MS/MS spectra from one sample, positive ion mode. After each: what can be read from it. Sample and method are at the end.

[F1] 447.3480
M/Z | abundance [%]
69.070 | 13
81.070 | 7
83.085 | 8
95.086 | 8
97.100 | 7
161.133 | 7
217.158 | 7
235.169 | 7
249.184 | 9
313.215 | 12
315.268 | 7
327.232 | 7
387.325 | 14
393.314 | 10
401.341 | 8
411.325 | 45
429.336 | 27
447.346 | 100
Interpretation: Composition C28H47O4+; not identified further.
Annotated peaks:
  69.070 = C5H9+
  81.070 = C6H9+
  83.085 = C6H11+
  95.086 = C7H11+
  97.100 = C7H13+
  161.133 = C12H17+
  217.158 = C15H21O+
  235.169 = C15H23O2+
  249.184 = C16H25O2+
  315.268 = C22H35O+
  387.325 = C26H43O2+
  393.314 = C28H41O+
  401.341 = C27H45O2+
  411.325 = C28H43O2+
  429.336 = C28H45O3+
  447.346 = C28H47O4+ precursor

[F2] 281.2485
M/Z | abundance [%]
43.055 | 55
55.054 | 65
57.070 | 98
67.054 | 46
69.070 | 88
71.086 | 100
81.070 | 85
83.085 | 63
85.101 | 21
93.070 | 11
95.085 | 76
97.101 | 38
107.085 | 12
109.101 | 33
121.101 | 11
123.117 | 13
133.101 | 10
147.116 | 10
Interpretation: [M+H-2H2O]+ of 9,10-Dihydroxystearic acid (C18H36O4); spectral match. C(O)(CCCCCCCC)C(O)CCCCCCCC(=O)O Lipid shorthand: FA 18:0;O2. Chain, branch and double-bond positions are not determined. (Fatty Acyls).
Annotated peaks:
  55.054 = C4H7+
  57.070 = C4H9+
  67.054 = C5H7+
  69.070 = C5H9+
  71.086 = C5H11+
  81.070 = C6H9+
  83.085 = C6H11+
  85.101 = C6H13+
  93.070 = C7H9+
  95.085 = C7H11+
  97.101 = C7H13+
  109.101 = C8H13+
  123.117 = C9H15+
  133.101 = C10H13+
  147.116 = C11H15+

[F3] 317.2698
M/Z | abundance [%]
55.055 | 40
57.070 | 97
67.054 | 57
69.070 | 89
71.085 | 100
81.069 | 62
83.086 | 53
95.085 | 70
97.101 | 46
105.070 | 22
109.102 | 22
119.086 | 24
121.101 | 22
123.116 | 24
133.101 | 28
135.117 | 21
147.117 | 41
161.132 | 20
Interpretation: Formula C18H36O4, ion [M+H]+. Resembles 9,10-Dihydroxystearic acid (C(O)(CCCCCCCC)C(O)CCCCCCCC(=O)O) but not peak for peak; possibly an isomer. Branching and double-bond position are not determined by this spectrum. Class: Lipids and lipid-like molecules > Fatty Acyls. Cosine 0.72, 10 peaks.
Annotated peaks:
  55.055 = C4H7+
  57.070 = C4H9+
  67.054 = C5H7+
  69.070 = C5H9+
  71.085 = C5H11+
  81.069 = C6H9+
  83.086 = C6H11+
  95.085 = C7H11+
  97.101 = C7H13+
  109.102 = C8H13+

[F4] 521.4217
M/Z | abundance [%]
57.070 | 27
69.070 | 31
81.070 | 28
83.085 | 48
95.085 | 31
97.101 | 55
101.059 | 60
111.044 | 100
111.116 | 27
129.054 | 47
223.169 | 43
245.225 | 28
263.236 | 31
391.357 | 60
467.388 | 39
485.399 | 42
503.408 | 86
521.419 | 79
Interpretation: The ion is best explained as C32H57O5+.
Annotated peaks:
  57.070 = C4H9+
  69.070 = C5H9+
  81.070 = C6H9+
  83.085 = C6H11+
  95.085 = C7H11+
  97.101 = C7H13+
  101.059 = C5H9O2+
  111.044 = C6H7O2+
  111.116 = C8H15+
  129.054 = C6H9O3+
  223.169 = C14H23O2+
  245.225 = C18H29+
  263.236 = C18H31O+
  391.357 = C26H47O2+
  467.388 = C32H51O2+
  485.399 = C32H53O3+
  503.408 = C32H55O4+
  521.419 = C32H57O5+ precursor

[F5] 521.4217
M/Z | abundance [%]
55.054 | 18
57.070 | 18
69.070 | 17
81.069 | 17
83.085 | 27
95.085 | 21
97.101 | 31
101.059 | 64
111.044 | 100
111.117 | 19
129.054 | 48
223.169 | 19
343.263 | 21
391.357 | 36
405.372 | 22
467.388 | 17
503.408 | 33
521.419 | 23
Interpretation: Precursor ion composition C32H57O5+; no structure assigned.
Annotated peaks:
  55.054 = C4H7+
  57.070 = C4H9+
  69.070 = C5H9+
  81.069 = C6H9+
  83.085 = C6H11+
  95.085 = C7H11+
  97.101 = C7H13+
  101.059 = C5H9O2+
  111.044 = C6H7O2+
  111.117 = C8H15+
  129.054 = C6H9O3+
  223.169 = C14H23O2+
  391.357 = C26H47O2+
  405.372 = C27H49O2+
  467.388 = C32H51O2+
  503.408 = C32H55O4+
  521.419 = C32H57O5+ precursor

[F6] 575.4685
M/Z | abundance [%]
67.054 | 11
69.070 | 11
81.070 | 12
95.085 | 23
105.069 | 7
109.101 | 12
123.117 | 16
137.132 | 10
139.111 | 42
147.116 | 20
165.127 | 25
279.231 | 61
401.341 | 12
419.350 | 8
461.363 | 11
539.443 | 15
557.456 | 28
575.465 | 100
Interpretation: Tentative composition C36H63O5+.
Annotated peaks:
  67.054 = C5H7+
  69.070 = C5H9+
  81.070 = C6H9+
  95.085 = C7H11+
  105.069 = C8H9+
  109.101 = C8H13+
  123.117 = C9H15+
  137.132 = C10H17+
  139.111 = C9H15O+
  147.116 = C11H15+
  165.127 = C11H17O+
  279.231 = C18H31O2+
  401.341 = C27H45O2+
  419.350 = C27H47O3+
  461.363 = C29H49O4+
  539.443 = C36H59O3+
  557.456 = C36H61O4+
  575.465 = C36H63O5+ precursor

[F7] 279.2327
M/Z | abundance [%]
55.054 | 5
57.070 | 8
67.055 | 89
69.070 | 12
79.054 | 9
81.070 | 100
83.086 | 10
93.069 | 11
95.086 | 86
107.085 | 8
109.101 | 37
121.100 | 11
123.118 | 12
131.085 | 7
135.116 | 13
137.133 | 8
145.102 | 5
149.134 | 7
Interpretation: Composition C18H31O2+; not identified further. Class: Fatty Acyls.
Annotated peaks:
  55.054 = C4H7+
  57.070 = C4H9+
  67.055 = C5H7+
  69.070 = C5H9+
  79.054 = C6H7+
  81.070 = C6H9+
  83.086 = C6H11+
  93.069 = C7H9+
  95.086 = C7H11+
  107.085 = C8H11+
  109.101 = C8H13+
  121.100 = C9H13+
  123.118 = C9H15+
  131.085 = C10H11+
  135.116 = C10H15+
  137.133 = C10H17+
  145.102 = C11H13+

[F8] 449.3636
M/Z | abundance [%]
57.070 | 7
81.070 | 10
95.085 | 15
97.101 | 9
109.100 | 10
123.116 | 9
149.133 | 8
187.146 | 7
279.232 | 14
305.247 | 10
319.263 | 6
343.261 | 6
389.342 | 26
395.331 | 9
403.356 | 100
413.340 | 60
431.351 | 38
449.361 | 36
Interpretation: Composition C28H49O4+; not identified further.
Annotated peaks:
  57.070 = C4H9+
  81.070 = C6H9+
  95.085 = C7H11+
  97.101 = C7H13+
  109.100 = C8H13+
  149.133 = C11H17+
  279.232 = C18H31O2+
  305.247 = C20H33O2+
  319.263 = C21H35O2+
  389.342 = C26H45O2+
  395.331 = C28H43O+
  403.356 = C27H47O2+
  413.340 = C28H45O2+
  431.351 = C28H47O3+
  449.361 = C28H49O4+ precursor

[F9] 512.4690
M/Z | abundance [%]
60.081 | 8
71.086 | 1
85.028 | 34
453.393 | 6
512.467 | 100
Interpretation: Level 3: CAR 24:0 | C31H61NO4 | [M+H]+.
Annotated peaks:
  60.081 = C3H10N+
  85.028 = C4H5O2+
  453.393 = C28H53O4+
  512.467 = C31H62NO4+ precursor

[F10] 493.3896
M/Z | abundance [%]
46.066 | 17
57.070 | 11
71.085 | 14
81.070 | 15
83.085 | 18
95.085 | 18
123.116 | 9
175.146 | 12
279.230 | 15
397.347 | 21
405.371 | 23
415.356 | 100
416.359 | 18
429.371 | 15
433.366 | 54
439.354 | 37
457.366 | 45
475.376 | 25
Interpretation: Composition C30H53O5+; not identified further.
Annotated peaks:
  57.070 = C4H9+
  71.085 = C5H11+
  81.070 = C6H9+
  83.085 = C6H11+
  95.085 = C7H11+
  123.116 = C9H15+
  397.347 = C28H45O+
  405.371 = C27H49O2+
  415.356 = C28H47O2+
  429.371 = C29H49O2+
  433.366 = C28H49O3+
  457.366 = C30H49O3+
  475.376 = C30H51O4+

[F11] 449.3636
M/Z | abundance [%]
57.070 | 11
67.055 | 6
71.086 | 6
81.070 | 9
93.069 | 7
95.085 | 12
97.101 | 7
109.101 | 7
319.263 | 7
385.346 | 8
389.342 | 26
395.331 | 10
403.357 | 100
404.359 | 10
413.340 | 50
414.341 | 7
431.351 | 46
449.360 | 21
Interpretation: Composition C28H49O4+; not identified further.
Annotated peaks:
  57.070 = C4H9+
  67.055 = C5H7+
  71.086 = C5H11+
  81.070 = C6H9+
  93.069 = C7H9+
  95.085 = C7H11+
  97.101 = C7H13+
  109.101 = C8H13+
  319.263 = C21H35O2+
  385.346 = C27H45O+
  389.342 = C26H45O2+
  395.331 = C28H43O+
  403.357 = C27H47O2+
  413.340 = C28H45O2+
  431.351 = C28H47O3+
  449.360 = C28H49O4+ precursor

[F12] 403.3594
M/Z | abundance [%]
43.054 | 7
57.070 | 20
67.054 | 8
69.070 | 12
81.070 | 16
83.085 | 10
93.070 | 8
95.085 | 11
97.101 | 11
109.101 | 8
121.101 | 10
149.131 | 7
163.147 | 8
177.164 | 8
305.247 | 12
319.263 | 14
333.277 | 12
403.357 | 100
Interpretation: Composition C27H47O2+; not identified further.
Annotated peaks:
  43.054 = C3H7+
  57.070 = C4H9+
  67.054 = C5H7+
  69.070 = C5H9+
  81.070 = C6H9+
  83.085 = C6H11+
  93.070 = C7H9+
  95.085 = C7H11+
  97.101 = C7H13+
  109.101 = C8H13+
  121.101 = C9H13+
  149.131 = C11H17+
  177.164 = C13H21+
  305.247 = C20H33O2+
  319.263 = C21H35O2+
  403.357 = C27H47O2+ precursor

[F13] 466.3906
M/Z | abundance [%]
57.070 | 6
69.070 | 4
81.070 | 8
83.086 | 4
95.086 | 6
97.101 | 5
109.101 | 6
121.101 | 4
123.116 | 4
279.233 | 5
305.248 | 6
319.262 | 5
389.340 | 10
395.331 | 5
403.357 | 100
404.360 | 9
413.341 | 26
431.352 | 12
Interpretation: C28H52NO4+; most likely C28H48O4 as [M+NH4]+. No structure assigned.
Annotated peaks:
  57.070 = C4H9+
  81.070 = C6H9+
  83.086 = C6H11+
  95.086 = C7H11+
  97.101 = C7H13+
  109.101 = C8H13+
  121.101 = C9H13+
  123.116 = C9H15+
  305.248 = C20H33O2+
  319.262 = C21H35O2+
  389.340 = C26H45O2+
  395.331 = C28H43O+
  403.357 = C27H47O2+
  413.341 = C28H45O2+
  431.352 = C28H47O3+

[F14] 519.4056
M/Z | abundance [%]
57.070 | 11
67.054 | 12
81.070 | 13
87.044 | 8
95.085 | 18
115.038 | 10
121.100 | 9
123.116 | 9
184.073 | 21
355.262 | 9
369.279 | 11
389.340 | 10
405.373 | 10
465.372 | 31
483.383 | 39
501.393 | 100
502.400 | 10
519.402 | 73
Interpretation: Tentative composition C32H55O5+.
Annotated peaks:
  57.070 = C4H9+
  67.054 = C5H7+
  81.070 = C6H9+
  87.044 = C4H7O2+
  95.085 = C7H11+
  115.038 = C5H7O3+
  121.100 = C9H13+
  123.116 = C9H15+
  184.073 = C9H12O4+•
  389.340 = C26H45O2+
  405.373 = C27H49O2+
  465.372 = C32H49O2+
  483.383 = C32H51O3+
  501.393 = C32H53O4+
  502.400 = C32H54O4+•
  519.402 = C32H55O5+ precursor

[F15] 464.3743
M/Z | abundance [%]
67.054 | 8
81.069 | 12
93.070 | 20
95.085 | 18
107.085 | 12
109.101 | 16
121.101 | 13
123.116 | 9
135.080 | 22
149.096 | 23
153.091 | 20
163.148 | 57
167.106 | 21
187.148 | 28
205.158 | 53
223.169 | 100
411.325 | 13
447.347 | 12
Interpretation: Tentative composition C28H50NO4+.
Annotated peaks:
  67.054 = C5H7+
  81.069 = C6H9+
  93.070 = C7H9+
  95.085 = C7H11+
  107.085 = C8H11+
  109.101 = C8H13+
  121.101 = C9H13+
  123.116 = C9H15+
  135.080 = C9H11O+
  149.096 = C10H13O+
  153.091 = C9H13O2+
  163.148 = C12H19+
  167.106 = C10H15O2+
  187.148 = C14H19+
  205.158 = C14H21O+
  223.169 = C14H23O2+
  411.325 = C28H43O2+
  447.347 = C28H47O4+

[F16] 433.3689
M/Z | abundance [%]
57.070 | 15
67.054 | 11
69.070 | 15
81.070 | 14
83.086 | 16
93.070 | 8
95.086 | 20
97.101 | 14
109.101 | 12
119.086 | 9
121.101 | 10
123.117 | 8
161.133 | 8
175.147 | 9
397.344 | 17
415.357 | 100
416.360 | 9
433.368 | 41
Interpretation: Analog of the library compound (C=C(C)C1CCC2(C)C(CCC3C4(C)CCC(C)(C)C(O)C4CCC32C)C1(C)CCC(=O)O); mass difference -26.0157, -C2H2. So [M+H]+ of C28H48O3. The link is tentative.
Annotated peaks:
  57.070 = C4H9+
  67.054 = C5H7+
  69.070 = C5H9+
  81.070 = C6H9+
  83.086 = C6H11+
  93.070 = C7H9+
  95.086 = C7H11+
  97.101 = C7H13+
  109.101 = C8H13+
  119.086 = C9H11+
  121.101 = C9H13+
  123.117 = C9H15+
  175.147 = C13H19+
  415.357 = C28H47O2+
  433.368 = C28H49O3+ precursor

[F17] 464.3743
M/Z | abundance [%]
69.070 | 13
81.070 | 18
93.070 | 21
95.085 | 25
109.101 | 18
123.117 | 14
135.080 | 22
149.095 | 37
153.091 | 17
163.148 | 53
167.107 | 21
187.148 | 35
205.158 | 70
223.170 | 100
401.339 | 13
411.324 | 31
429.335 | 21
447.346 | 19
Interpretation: Tentative composition C28H50NO4+.
Annotated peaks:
  69.070 = C5H9+
  81.070 = C6H9+
  93.070 = C7H9+
  95.085 = C7H11+
  109.101 = C8H13+
  123.117 = C9H15+
  135.080 = C9H11O+
  149.095 = C10H13O+
  153.091 = C9H13O2+
  163.148 = C12H19+
  167.107 = C10H15O2+
  187.148 = C14H19+
  205.158 = C14H21O+
  223.170 = C14H23O2+
  411.324 = C28H43O2+
  429.335 = C28H45O3+
  447.346 = C28H47O4+

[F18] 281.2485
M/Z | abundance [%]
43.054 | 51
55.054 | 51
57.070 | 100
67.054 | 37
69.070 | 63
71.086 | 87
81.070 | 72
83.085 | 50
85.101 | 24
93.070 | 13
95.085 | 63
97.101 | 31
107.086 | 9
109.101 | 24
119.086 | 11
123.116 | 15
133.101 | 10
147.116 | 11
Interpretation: The ion is best explained as C18H33O2+.
Annotated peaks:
  43.054 = C3H7+
  55.054 = C4H7+
  57.070 = C4H9+
  67.054 = C5H7+
  69.070 = C5H9+
  71.086 = C5H11+
  81.070 = C6H9+
  83.085 = C6H11+
  85.101 = C6H13+
  93.070 = C7H9+
  95.085 = C7H11+
  97.101 = C7H13+
  107.086 = C8H11+
  109.101 = C8H13+
  119.086 = C9H11+
  123.116 = C9H15+
  133.101 = C10H13+
  147.116 = C11H15+

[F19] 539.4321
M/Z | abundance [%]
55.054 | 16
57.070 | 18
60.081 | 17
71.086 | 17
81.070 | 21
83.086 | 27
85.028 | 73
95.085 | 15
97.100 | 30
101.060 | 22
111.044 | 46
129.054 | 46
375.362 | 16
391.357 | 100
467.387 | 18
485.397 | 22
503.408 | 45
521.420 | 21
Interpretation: Level 4: C32H58O6 | [M+H]+.
Annotated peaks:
  55.054 = C4H7+
  57.070 = C4H9+
  71.086 = C5H11+
  81.070 = C6H9+
  83.086 = C6H11+
  85.028 = C4H5O2+
  95.085 = C7H11+
  97.100 = C7H13+
  101.060 = C5H9O2+
  111.044 = C6H7O2+
  129.054 = C6H9O3+
  375.362 = C26H47O+
  391.357 = C26H47O2+
  467.387 = C32H51O2+
  485.397 = C32H53O3+
  503.408 = C32H55O4+
  521.420 = C32H57O5+

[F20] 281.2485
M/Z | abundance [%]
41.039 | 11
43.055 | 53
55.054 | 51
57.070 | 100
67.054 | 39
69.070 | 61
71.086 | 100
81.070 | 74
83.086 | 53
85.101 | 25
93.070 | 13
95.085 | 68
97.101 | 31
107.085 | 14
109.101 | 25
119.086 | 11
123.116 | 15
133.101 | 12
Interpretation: Level 4: C18H33O2+.
Annotated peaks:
  41.039 = C3H5+
  43.055 = C3H7+
  55.054 = C4H7+
  57.070 = C4H9+
  67.054 = C5H7+
  69.070 = C5H9+
  71.086 = C5H11+
  81.070 = C6H9+
  83.086 = C6H11+
  85.101 = C6H13+
  93.070 = C7H9+
  95.085 = C7H11+
  97.101 = C7H13+
  107.085 = C8H11+
  109.101 = C8H13+
  119.086 = C9H11+
  123.116 = C9H15+
  133.101 = C10H13+

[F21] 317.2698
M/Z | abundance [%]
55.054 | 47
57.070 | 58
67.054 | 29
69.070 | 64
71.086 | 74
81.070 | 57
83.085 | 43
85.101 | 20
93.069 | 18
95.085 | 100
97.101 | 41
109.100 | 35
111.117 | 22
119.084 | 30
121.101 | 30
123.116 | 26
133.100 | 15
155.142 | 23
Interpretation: Level 3: C18H36O4 | [M+H]+ | 9,10-Dihydroxystearic acid or isomer | CCCCCCCCC(O)C(O)CCCCCCCC(=O)O Branching and double-bond position are not determined by this spectrum. Compound class: Lipids and lipid-like molecules > Fatty Acyls. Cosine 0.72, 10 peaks.
Annotated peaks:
  55.054 = C4H7+
  57.070 = C4H9+
  67.054 = C5H7+
  69.070 = C5H9+
  71.086 = C5H11+
  81.070 = C6H9+
  83.085 = C6H11+
  95.085 = C7H11+
  97.101 = C7H13+
  109.100 = C8H13+

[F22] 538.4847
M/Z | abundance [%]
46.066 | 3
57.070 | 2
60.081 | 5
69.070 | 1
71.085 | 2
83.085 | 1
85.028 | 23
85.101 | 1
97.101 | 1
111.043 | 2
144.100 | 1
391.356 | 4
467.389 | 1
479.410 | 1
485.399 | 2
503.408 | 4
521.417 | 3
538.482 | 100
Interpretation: [M+H]+ of CAR 26:1, C33H63NO4 (rule-based lipid annotation).
Annotated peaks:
  46.066 = C2H8N+
  57.070 = C4H9+
  60.081 = C3H10N+
  69.070 = C5H9+
  71.085 = C5H11+
  83.085 = C6H11+
  85.028 = C4H5O2+
  85.101 = C6H13+
  97.101 = C7H13+
  111.043 = C6H7O2+
  391.356 = C26H47O2+
  479.410 = C30H55O4+
  538.482 = C33H64NO4+ precursor

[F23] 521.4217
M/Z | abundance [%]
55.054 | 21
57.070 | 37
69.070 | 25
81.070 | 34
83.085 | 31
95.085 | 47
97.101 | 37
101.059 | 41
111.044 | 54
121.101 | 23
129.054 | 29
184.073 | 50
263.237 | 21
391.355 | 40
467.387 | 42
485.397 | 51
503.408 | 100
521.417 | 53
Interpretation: Formula only (level 4): ion C32H57O5+; adduct uncertain.
Annotated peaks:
  55.054 = C4H7+
  57.070 = C4H9+
  69.070 = C5H9+
  81.070 = C6H9+
  83.085 = C6H11+
  95.085 = C7H11+
  97.101 = C7H13+
  101.059 = C5H9O2+
  111.044 = C6H7O2+
  121.101 = C9H13+
  129.054 = C6H9O3+
  184.073 = C9H12O4+•
  263.237 = C18H31O+
  391.355 = C26H47O2+
  467.387 = C32H51O2+
  485.397 = C32H53O3+
  503.408 = C32H55O4+
  521.417 = C32H57O5+ precursor

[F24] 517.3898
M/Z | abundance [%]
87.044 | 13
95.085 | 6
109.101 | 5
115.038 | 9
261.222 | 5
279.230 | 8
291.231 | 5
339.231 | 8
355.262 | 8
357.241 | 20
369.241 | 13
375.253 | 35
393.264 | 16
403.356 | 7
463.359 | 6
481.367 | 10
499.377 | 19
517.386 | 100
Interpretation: Tentative composition C32H53O5+.
Annotated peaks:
  87.044 = C4H7O2+
  95.085 = C7H11+
  109.101 = C8H13+
  115.038 = C5H7O3+
  261.222 = C18H29O+
  291.231 = C19H31O2+
  355.262 = C24H35O2+
  357.241 = C23H33O3+
  375.253 = C23H35O4+
  393.264 = C23H37O5+
  403.356 = C27H47O2+
  481.367 = C32H49O3+
  499.377 = C32H51O4+
  517.386 = C32H53O5+ precursor

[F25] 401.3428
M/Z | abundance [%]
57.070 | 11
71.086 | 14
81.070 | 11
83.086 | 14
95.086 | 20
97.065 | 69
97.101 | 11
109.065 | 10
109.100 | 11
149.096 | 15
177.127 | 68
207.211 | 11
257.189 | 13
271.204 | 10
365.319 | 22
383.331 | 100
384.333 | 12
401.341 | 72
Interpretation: C27H44O2, [M+H]+: 7-alpha-hydroxy-4-cholesten-3-one or an isomer (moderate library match). CC(C)CCCC(C)C1CCC2C3C(O)CC4=CC(=O)CCC4(C)C3CCC12C Could also be 7alpha-Hydroxy-4-cholesten-3-one (CC(C)CCCC(C)C1CCC2C3C(O)C=C4CC(=O)CCC4(C)C3CCC12C). Belongs to Lipids and lipid-like molecules / Steroids and steroid derivatives.
Annotated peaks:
  71.086 = C5H11+
  81.070 = C6H9+
  83.086 = C6H11+
  95.086 = C7H11+
  97.065 = C6H9O+
  109.100 = C8H13+
  149.096 = C10H13O+
  177.127 = C12H17O+
  207.211 = C15H27+
  257.189 = C18H25O+
  271.204 = C19H27O+
  365.319 = C27H41+
  383.331 = C27H43O+
  401.341 = C27H45O2+ precursor

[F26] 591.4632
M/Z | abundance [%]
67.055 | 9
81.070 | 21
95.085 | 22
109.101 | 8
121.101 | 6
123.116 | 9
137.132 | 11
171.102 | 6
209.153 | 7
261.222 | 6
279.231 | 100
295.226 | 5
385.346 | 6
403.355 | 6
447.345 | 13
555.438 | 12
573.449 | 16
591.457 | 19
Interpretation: Tentative composition C36H63O6+.
Annotated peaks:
  67.055 = C5H7+
  81.070 = C6H9+
  95.085 = C7H11+
  109.101 = C8H13+
  121.101 = C9H13+
  123.116 = C9H15+
  137.132 = C10H17+
  171.102 = C9H15O3+
  209.153 = C13H21O2+
  279.231 = C18H31O2+
  295.226 = C18H31O3+
  385.346 = C27H45O+
  403.355 = C27H47O2+
  447.345 = C28H47O4+
  555.438 = C36H59O4+
  573.449 = C36H61O5+
  591.457 = C36H63O6+ precursor

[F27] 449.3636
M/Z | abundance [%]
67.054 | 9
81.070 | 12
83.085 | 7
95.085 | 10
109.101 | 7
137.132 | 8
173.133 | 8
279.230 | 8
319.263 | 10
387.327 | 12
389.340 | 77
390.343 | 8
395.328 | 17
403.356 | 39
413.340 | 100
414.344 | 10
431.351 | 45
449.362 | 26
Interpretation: Composition C28H49O4+; not identified further.
Annotated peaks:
  67.054 = C5H7+
  81.070 = C6H9+
  83.085 = C6H11+
  95.085 = C7H11+
  109.101 = C8H13+
  137.132 = C10H17+
  173.133 = C13H17+
  319.263 = C21H35O2+
  389.340 = C26H45O2+
  403.356 = C27H47O2+
  413.340 = C28H45O2+
  431.351 = C28H47O3+
  449.362 = C28H49O4+ precursor

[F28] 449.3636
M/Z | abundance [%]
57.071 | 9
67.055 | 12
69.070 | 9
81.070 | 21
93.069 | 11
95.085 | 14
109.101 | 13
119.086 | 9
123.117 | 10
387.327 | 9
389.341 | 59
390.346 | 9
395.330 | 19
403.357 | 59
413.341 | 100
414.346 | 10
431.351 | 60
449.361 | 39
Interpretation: Composition C28H49O4+; not identified further.
Annotated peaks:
  57.071 = C4H9+
  67.055 = C5H7+
  69.070 = C5H9+
  81.070 = C6H9+
  93.069 = C7H9+
  95.085 = C7H11+
  109.101 = C8H13+
  119.086 = C9H11+
  123.117 = C9H15+
  387.327 = C26H43O2+
  389.341 = C26H45O2+
  395.330 = C28H43O+
  403.357 = C27H47O2+
  413.341 = C28H45O2+
  431.351 = C28H47O3+
  449.361 = C28H49O4+ precursor

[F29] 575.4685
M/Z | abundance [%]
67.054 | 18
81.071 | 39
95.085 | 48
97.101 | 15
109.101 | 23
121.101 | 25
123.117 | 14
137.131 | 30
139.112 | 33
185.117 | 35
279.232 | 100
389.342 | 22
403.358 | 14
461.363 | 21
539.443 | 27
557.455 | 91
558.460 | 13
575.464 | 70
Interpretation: Tentative composition C36H63O5+. Another ion of the same compound would help confirm this.
Annotated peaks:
  67.054 = C5H7+
  81.071 = C6H9+
  95.085 = C7H11+
  97.101 = C7H13+
  109.101 = C8H13+
  121.101 = C9H13+
  123.117 = C9H15+
  137.131 = C10H17+
  139.112 = C9H15O+
  185.117 = C10H17O3+
  279.232 = C18H31O2+
  389.342 = C26H45O2+
  403.358 = C27H47O2+
  461.363 = C29H49O4+
  557.455 = C36H61O4+
  575.464 = C36H63O5+ precursor

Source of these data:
Source: Homo sapiens
Acquired on: 6545 Q-TOF LC/MS
Study design: The study tests how chromatographic conditions affect compound identification in untargeted metabolomics of human samples. HILIC and reversed-phase LC were compared while varying injection volume, sample dilution, gradient length and iterative acquisition.
This injection: dose: 25 uL injection
Project: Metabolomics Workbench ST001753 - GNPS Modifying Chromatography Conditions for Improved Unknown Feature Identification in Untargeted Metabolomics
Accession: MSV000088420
